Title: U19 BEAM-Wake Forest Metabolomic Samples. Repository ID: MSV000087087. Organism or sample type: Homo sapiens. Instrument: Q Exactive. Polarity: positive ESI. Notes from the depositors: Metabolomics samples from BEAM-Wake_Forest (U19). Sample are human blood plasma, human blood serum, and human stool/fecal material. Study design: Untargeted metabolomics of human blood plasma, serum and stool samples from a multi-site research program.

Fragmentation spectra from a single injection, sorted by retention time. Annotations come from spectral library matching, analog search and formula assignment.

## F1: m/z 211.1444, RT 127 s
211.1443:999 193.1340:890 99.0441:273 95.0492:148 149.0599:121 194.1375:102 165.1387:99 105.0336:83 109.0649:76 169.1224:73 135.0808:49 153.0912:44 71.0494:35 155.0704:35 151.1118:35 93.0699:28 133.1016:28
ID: Ion formula C11H19N2O2+; adduct and structure open.
Peak assignments: 95.0492 C6H7O+; 99.0441 C5H7O2+; 105.0336 C7H5O+; 109.0649 C7H9O+; 135.0808 C9H11O+ loss of C2H8N2O; 153.0912 C9H13O2+ loss of C2H6N2; 165.1387 C10H17N2+ loss of CH2O2; 169.1224 C10H17O2+ loss of CH2N2; 193.1340 C11H17N2O+ loss of H2O; 211.1443 precursor

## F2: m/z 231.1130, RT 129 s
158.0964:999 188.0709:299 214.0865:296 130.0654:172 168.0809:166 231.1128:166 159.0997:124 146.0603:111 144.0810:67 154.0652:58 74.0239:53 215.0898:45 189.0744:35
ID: [M+H]+ of Tetrahydroharman-3-carboxylic acid (C13H14N2O2); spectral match. CC1NC(C(=O)O)Cc2c1[nH]c1ccccc21 A positional isomer or stereoisomer could give the same spectrum. (Harmala alkaloids).
Peak assignments: 74.0239 C2H4NO2+; 130.0654 C9H8N+ indolylmethyl (quinolinium); 144.0810 C10H10N+ loss of C3H5NO2; 146.0603 C9H8NO+ loss of C4H7NO; 154.0652 C11H8N+ loss of C2H7NO2; 158.0964 C11H12N+ loss of C2H3NO2; 168.0809 C12H10N+ loss of CH5NO2; 188.0709 C11H10NO2+ loss of C2H5N; 214.0865 C13H12NO2+ loss of NH3; 231.1128 precursor

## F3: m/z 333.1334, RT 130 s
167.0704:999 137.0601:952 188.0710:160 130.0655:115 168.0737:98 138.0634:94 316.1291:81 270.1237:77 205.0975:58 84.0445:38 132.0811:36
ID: Ion formula C18H21O6+; adduct and structure open.
Peak assignments: 137.0601 C8H9O2+; 167.0704 C9H11O3+

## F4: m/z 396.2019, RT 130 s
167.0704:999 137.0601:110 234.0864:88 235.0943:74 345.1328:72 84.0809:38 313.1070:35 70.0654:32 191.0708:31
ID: C20H30NO7+; most likely C20H26O7 as [M+NH4]+. No structure assigned.
Possible structures for C20H26O7 [M+NH4]+ (probability): 8% 4,7,9,9'-Tetrahydroxy-3,3'-dimethoxy-8-O-4'-neolignan, COc1cc(C(O)C(CO)Oc2ccc(CCCO)cc2OC)ccc1O; 3% CCOC(c1ccc(O)c(OC)c1)C(CO)c1cc(OC)c(O)c(OC)c1; 3% COc1cc(C(OC)C(CO)Oc2ccc(C(C)O)cc2OC)ccc1O (in silico); 86% not listed
Peak assignments: 137.0601 C8H9O2+; 167.0704 C9H11O3+

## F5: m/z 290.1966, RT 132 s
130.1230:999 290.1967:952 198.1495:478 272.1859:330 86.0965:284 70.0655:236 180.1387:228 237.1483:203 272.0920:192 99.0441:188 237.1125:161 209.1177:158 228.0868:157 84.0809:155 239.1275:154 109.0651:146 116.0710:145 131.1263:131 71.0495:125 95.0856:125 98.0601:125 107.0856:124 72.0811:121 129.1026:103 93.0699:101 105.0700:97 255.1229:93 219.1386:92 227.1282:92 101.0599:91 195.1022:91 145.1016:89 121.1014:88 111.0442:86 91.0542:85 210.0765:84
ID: Best ion formula, uncertain: C14H28NO5+.
Peak assignments: 70.0655 C4H8N+; 71.0495 C4H7O+; 72.0811 C4H10N+; 84.0809 C5H10N+; 86.0965 C5H12N+; 91.0542 C7H7+; 93.0699 C7H9+; 95.0856 C7H11+; 98.0601 C5H8NO+; 99.0441 C5H7O2+; 101.0599 C5H9O2+; 105.0700 C8H9+; 107.0856 C8H11+; 109.0651 C7H9O+; 111.0442 C6H7O2+; 116.0710 C5H10NO2+; 121.1014 C9H13+; 130.1230 C7H16NO+; 145.1016 C11H13+; 180.1387 C11H18NO+; 195.1022 C11H15O3+ loss of C3H13NO2; 198.1495 C11H20NO2+ loss of C3H8O3; 209.1177 C12H17O3+ loss of C2H11NO2; 219.1386 C14H19O2+ loss of H9NO3; 227.1282 C12H19O4+ loss of C2H9NO; 237.1483 C14H21O3+ loss of 2 H2O + NH3; 272.1859 C14H26NO4+ loss of H2O; 290.1967 precursor
